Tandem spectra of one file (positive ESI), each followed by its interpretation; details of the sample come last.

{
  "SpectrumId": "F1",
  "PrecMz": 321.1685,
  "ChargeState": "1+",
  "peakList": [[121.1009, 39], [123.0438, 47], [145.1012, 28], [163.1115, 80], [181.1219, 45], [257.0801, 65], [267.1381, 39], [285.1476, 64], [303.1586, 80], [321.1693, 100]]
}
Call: C18H25O5+; most likely C18H24O5 as [M+H]+. No structure assigned. Estimated probability 0.93. Observed at 287 s.
Candidates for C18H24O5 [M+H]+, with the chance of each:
  CC12CCC3C(CCC4(O)C(O)C(=O)C=CC34O)C1CCC2=O, p=0.04
  Tricycloalternarene L, CC(CCC(=O)O)C1=CCC2(C)OC3=C(CC12)C(=O)CCC3O, p=0.03
  Tricycloalternarene a, CC(CCC(=O)O)C1=CCC2(C)OC3=C(CC12)C(=O)C(O)CC3, p=0.03
  other, p=0.90
Annotated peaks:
  m/z 121.1009 C9H13+
  m/z 123.0438 C7H7O2+
  m/z 145.1012 C11H13+
  m/z 163.1115 C11H15O+
  m/z 181.1219 C11H17O2+
  m/z 267.1381 C18H19O2+
  m/z 285.1476 C18H21O3+
  m/z 303.1586 C18H23O4+
  m/z 321.1693 precursor

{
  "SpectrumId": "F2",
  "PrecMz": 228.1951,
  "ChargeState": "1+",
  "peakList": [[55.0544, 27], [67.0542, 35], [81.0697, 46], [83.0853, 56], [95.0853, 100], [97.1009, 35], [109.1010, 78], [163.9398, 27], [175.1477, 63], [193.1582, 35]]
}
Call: Ion formula C13H26NO2+; adduct and structure open. Estimated probability 1.00. Observed at 295 s.
Annotated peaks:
  m/z 55.0544 C4H7+
  m/z 67.0542 C5H7+
  m/z 81.0697 C6H9+
  m/z 83.0853 C6H11+
  m/z 95.0853 C7H11+
  m/z 97.1009 C7H13+
  m/z 109.1010 C8H13+
  m/z 175.1477 C13H19+
  m/z 193.1582 C13H21O+

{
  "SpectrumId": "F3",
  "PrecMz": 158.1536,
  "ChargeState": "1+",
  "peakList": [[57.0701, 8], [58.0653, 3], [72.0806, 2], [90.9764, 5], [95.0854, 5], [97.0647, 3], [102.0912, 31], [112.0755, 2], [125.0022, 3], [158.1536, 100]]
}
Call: C9H20NO+; most likely C9H19NO as [M+H]+. No structure assigned. Estimated probability 0.93. Observed at 299 s.
Annotated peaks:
  m/z 57.0701 C4H9+
  m/z 58.0653 C3H8N+
  m/z 72.0806 C4H10N+
  m/z 95.0854 C7H11+
  m/z 102.0912 C5H12NO+
  m/z 158.1536 precursor

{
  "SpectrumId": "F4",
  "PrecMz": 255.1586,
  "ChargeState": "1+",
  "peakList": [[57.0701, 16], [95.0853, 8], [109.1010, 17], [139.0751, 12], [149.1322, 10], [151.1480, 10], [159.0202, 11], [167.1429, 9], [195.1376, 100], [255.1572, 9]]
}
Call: Ion formula C14H23O4+; adduct and structure open. Estimated probability 0.99. Observed at 300 s.
Annotated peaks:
  m/z 57.0701 C4H9+
  m/z 95.0853 C7H11+
  m/z 109.1010 C8H13+
  m/z 139.0751 C8H11O2+
  m/z 149.1322 C11H17+
  m/z 151.1480 C11H19+
  m/z 167.1429 C11H19O+
  m/z 195.1376 C12H19O2+
  m/z 255.1572 precursor

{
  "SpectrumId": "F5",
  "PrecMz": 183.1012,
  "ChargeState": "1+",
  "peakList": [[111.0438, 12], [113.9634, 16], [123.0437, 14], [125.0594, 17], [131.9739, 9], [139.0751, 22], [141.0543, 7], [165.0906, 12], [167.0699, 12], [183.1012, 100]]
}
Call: Ion formula C10H15O3+; adduct and structure open. Possibly formed in the source. Estimated probability 0.93. Observed at 309 s.
Annotated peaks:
  m/z 111.0438 C6H7O2+
  m/z 123.0437 C7H7O2+
  m/z 125.0594 C7H9O2+
  m/z 139.0751 C8H11O2+
  m/z 141.0543 C7H9O3+
  m/z 165.0906 C10H13O2+
  m/z 167.0699 C9H11O3+
  m/z 183.1012 precursor

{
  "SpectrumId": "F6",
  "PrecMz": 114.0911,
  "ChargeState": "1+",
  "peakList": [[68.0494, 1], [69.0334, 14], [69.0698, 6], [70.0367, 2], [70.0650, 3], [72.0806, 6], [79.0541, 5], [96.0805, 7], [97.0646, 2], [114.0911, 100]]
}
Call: Ion formula C6H12NO+; adduct and structure open. Estimated probability 1.00. Observed at 318 s.
Annotated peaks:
  m/z 68.0494 C4H6N+
  m/z 69.0334 C4H5O+
  m/z 69.0698 C5H9+
  m/z 70.0650 C4H8N+
  m/z 72.0806 C4H10N+
  m/z 79.0541 C6H7+
  m/z 96.0805 C6H10N+
  m/z 97.0646 C6H9O+
  m/z 114.0911 precursor

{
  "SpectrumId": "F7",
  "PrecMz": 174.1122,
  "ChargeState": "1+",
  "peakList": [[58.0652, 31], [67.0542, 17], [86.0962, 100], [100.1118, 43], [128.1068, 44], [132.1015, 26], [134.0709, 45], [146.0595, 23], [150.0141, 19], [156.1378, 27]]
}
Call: C8H16NO3+; most likely C8H15NO3 as [M+H]+. No structure assigned. Estimated probability 0.98. Observed at 320 s.
Candidates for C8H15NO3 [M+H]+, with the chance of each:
  N-acetyl-l-leucine, CC(=O)NC(CC(C)C)C(=O)O, p=0.18
  N-Acetyl-allo-isoleucine, CCC(C)C(NC(C)=O)C(=O)O, p=0.04
  other, p=0.78
Annotated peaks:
  m/z 58.0652 C3H8N+
  m/z 67.0542 C5H7+
  m/z 86.0962 C5H12N+
  m/z 100.1118 C6H14N+
  m/z 128.1068 C7H14NO+
  m/z 132.1015 C6H14NO2+

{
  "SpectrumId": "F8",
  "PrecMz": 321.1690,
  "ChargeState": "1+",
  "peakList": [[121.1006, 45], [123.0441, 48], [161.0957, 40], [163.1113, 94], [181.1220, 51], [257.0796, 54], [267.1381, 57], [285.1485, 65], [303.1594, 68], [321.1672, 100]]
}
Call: C18H25O5+; most likely C18H24O5 as [M+H]+. No structure assigned. Estimated probability 0.93. Observed at 322 s.
Candidates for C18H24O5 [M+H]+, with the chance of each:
  CC12CCC3C(CCC4(O)C(O)C(=O)C=CC34O)C1CCC2=O, p=0.04
  Tricycloalternarene L, CC(CCC(=O)O)C1=CCC2(C)OC3=C(CC12)C(=O)CCC3O, p=0.03
  Tricycloalternarene a, CC(CCC(=O)O)C1=CCC2(C)OC3=C(CC12)C(=O)C(O)CC3, p=0.03
  other, p=0.90
Annotated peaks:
  m/z 121.1006 C9H13+
  m/z 123.0441 C7H7O2+
  m/z 161.0957 C11H13O+
  m/z 163.1113 C11H15O+
  m/z 181.1220 C11H17O2+
  m/z 267.1381 C18H19O2+
  m/z 285.1485 C18H21O3+
  m/z 303.1594 C18H23O4+
  m/z 321.1672 precursor

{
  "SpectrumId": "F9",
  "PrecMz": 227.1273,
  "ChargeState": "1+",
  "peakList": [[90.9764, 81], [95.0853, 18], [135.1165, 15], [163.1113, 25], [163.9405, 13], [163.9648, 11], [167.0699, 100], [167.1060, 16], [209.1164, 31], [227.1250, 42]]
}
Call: C12H19O4+; most likely C12H18O4 as [M+H]+. No structure assigned. Estimated probability 0.92. Observed at 326 s.
Annotated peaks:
  m/z 95.0853 C7H11+
  m/z 135.1165 C10H15+
  m/z 163.1113 C11H15O+
  m/z 167.0699 C9H11O3+
  m/z 167.1060 C10H15O2+
  m/z 209.1164 C12H17O3+
  m/z 227.1250 precursor

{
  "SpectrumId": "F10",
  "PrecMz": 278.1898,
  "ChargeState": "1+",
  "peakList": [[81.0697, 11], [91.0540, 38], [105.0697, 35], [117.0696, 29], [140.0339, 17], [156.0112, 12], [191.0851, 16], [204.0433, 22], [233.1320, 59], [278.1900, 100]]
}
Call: Ion formula C20H24N+; adduct and structure open. Likely class: Dibenzocycloheptenes. Estimated probability 1.00. Observed at 338 s.
Annotated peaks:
  m/z 81.0697 C6H9+
  m/z 91.0540 C7H7+
  m/z 105.0697 C8H9+
  m/z 117.0696 C9H9+
  m/z 191.0851 C15H11+
  m/z 233.1320 C18H17+
  m/z 278.1900 precursor

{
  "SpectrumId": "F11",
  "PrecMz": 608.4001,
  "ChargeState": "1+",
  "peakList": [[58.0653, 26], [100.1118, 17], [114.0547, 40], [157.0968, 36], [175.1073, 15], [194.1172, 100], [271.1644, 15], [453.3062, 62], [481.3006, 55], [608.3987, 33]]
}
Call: C31H54N5O7+; most likely C31H53N5O7 as [M+H]+. No structure assigned. Likely class: Peptidomimetics. Estimated probability 1.00. Observed at 347 s.
Candidates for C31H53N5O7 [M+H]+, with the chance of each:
  CCC(C)C1NC(=O)C2CCCN2C(=O)C(C(C)CC)OC(=O)CCNC(=O)C(C)N(C)C(=O)C(C(C)CC)N(C)C1=O, p=0.07
  CCC(C)C1N=C(O)C2CCCN2C(=O)C(CC(C)C)OC(=O)CCN=C(O)C(C)N(C)C(=O)C(C(C)CC)N(C)C1=O, p=0.06
  other, p=0.87
Annotated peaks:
  m/z 58.0653 C3H8N+
  m/z 100.1118 C6H14N+
  m/z 114.0547 C5H8NO2+
  m/z 157.0968 C7H13N2O2+
  m/z 175.1073 C7H15N2O3+
  m/z 194.1172 C11H16NO2+
  m/z 271.1644 C13H23N2O4+
  m/z 453.3062 C23H41N4O5+
  m/z 481.3006 C24H41N4O6+
  m/z 608.3987 precursor

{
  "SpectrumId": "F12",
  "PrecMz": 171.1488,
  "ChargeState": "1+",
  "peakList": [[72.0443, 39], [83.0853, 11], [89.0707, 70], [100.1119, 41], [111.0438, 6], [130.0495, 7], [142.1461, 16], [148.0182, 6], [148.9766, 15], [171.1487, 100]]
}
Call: C9H19N2O+; most likely C9H18N2O as [M+H]+. No structure assigned. Estimated probability 0.98. Observed at 349 s.
Annotated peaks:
  m/z 72.0443 C3H6NO+
  m/z 83.0853 C6H11+
  m/z 89.0707 C3H9N2O+
  m/z 100.1119 C6H14N+
  m/z 171.1487 precursor

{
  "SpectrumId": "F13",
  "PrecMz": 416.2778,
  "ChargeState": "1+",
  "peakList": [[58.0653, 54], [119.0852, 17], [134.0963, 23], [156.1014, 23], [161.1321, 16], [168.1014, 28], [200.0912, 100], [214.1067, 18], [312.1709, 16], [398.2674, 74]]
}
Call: C25H38NO4+; most likely C25H37NO4 as [M+H]+. No structure assigned. Estimated probability 0.95. Observed at 362 s.
Candidates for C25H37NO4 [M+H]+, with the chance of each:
  CC1CC(C)C2C(C=CC(C3(C)OC3C)C2C(=O)C2=C(O)C(C(C)C)N(C)C2=O)C1, p=0.30
  other, p=0.70
Annotated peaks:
  m/z 58.0653 C3H8N+
  m/z 119.0852 C9H11+
  m/z 134.0963 C9H12N+
  m/z 156.1014 C8H14NO2+
  m/z 161.1321 C12H17+
  m/z 168.1014 C9H14NO2+
  m/z 200.0912 C9H14NO4+
  m/z 214.1067 C10H16NO4+
  m/z 312.1709 C20H24O3+•
  m/z 398.2674 C25H36NO3+

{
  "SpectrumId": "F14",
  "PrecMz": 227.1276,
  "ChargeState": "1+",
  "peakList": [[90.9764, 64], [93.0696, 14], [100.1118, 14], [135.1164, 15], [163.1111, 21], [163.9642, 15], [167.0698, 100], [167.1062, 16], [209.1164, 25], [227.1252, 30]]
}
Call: C12H19O4+; most likely C12H18O4 as [M+H]+. No structure assigned. Estimated probability 0.93. Observed at 363 s.
Annotated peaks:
  m/z 93.0696 C7H9+
  m/z 135.1164 C10H15+
  m/z 163.1111 C11H15O+
  m/z 167.0698 C9H11O3+
  m/z 167.1062 C10H15O2+
  m/z 209.1164 C12H17O3+
  m/z 227.1252 precursor

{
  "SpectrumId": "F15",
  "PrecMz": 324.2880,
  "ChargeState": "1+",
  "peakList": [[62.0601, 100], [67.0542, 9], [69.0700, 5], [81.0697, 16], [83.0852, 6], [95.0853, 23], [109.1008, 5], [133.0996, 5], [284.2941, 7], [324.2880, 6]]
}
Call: [M+H]+ of NAE 18:2, C20H37NO2. Estimated probability 0.96. Observed at 363 s.
Annotated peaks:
  m/z 62.0601 C2H8NO+
  m/z 67.0542 C5H7+
  m/z 69.0700 C5H9+
  m/z 81.0697 C6H9+
  m/z 83.0852 C6H11+
  m/z 95.0853 C7H11+
  m/z 109.1008 C8H13+
  m/z 324.2880 precursor

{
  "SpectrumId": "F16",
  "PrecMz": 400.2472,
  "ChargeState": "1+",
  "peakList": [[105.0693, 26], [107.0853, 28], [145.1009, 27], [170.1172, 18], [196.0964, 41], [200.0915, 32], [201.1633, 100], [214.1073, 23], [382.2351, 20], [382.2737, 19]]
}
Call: C24H34NO4+; most likely C24H33NO4 as [M+H]+. No structure assigned. Estimated probability 0.96. Observed at 367 s.
Candidates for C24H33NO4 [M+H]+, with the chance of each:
  CC=CC=CC1C=CC2CC(C)CCC2C1(C)C(=O)C1C(=O)NC(C(C)O)C1=O, p=0.17
  CC=CC=CC1C=CC2CC(C)CCC2C1(C)C(=O)C1=C(O)C(CO)N(C)C1=O (in silico), p=0.07
  other, p=0.76
Annotated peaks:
  m/z 105.0693 C8H9+
  m/z 107.0853 C8H11+
  m/z 145.1009 C11H13+
  m/z 170.1172 C9H16NO2+
  m/z 196.0964 C10H14NO3+
  m/z 200.0915 C9H14NO4+
  m/z 201.1633 C15H21+
  m/z 214.1073 C10H16NO4+

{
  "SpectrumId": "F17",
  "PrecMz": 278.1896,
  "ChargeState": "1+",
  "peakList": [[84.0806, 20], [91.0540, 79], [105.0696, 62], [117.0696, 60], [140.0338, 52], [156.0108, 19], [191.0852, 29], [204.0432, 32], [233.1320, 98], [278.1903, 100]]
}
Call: Ion formula C20H24N+; adduct and structure open. Likely class: Dibenzocycloheptenes. Estimated probability 1.00. Observed at 372 s.
Annotated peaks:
  m/z 84.0806 C5H10N+
  m/z 91.0540 C7H7+
  m/z 105.0696 C8H9+
  m/z 117.0696 C9H9+
  m/z 191.0852 C15H11+
  m/z 233.1320 C18H17+
  m/z 278.1903 precursor

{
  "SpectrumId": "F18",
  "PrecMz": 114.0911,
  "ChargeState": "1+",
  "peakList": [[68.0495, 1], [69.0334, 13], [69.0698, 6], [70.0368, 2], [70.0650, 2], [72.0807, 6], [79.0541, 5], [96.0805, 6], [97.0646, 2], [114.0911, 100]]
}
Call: Ion formula C6H12NO+; adduct and structure open. Estimated probability 1.00. Observed at 375 s.
Annotated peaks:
  m/z 68.0495 C4H6N+
  m/z 69.0334 C4H5O+
  m/z 69.0698 C5H9+
  m/z 70.0650 C4H8N+
  m/z 72.0807 C4H10N+
  m/z 79.0541 C6H7+
  m/z 96.0805 C6H10N+
  m/z 97.0646 C6H9O+
  m/z 114.0911 precursor

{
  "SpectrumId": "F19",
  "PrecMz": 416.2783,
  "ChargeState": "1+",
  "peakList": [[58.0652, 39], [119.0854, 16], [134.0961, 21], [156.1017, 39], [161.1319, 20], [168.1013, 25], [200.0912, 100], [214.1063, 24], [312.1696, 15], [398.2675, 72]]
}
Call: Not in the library, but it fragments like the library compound (CCC(C)c1c(O)c(C(=O)C2C3C(C)CC(C)CC3C=CC2C2(C)OC2C)c(O)n1C) offset by -14.0157 = -CH2. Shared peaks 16, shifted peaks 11. That gives C25H37NO4 ([M+H]+). The scaffold is a hypothesis. Observed at 384 s.
Annotated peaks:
  m/z 119.0854 C9H11+
  m/z 156.1017 C8H14NO2+
  m/z 161.1319 C12H17+
  m/z 168.1013 C9H14NO2+
  m/z 200.0912 C9H14NO4+
  m/z 214.1063 C10H16NO4+
  m/z 398.2675 C25H36NO3+

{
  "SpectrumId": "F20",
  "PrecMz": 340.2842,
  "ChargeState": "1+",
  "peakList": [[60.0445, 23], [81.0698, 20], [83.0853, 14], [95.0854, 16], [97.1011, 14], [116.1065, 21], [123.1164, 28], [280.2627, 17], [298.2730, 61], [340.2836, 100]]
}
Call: Ion formula C20H38NO3+; adduct and structure open. Estimated probability 0.98. Observed at 395 s.
Annotated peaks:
  m/z 60.0445 C2H6NO+
  m/z 81.0698 C6H9+
  m/z 83.0853 C6H11+
  m/z 95.0854 C7H11+
  m/z 97.1011 C7H13+
  m/z 116.1065 C6H14NO+
  m/z 123.1164 C9H15+
  m/z 280.2627 C18H34NO+
  m/z 298.2730 C18H36NO2+
  m/z 340.2836 precursor

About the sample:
Mass spectrometer: Q Exactive
Sample metadata: method: C18 reverse phase, positive ESI, Q Exactive; extract: ethyl acetate; run type: standard
Dataset: Chemical and Genetic Fungal Diversity
Keywords: LCMS, ALTERNARIA
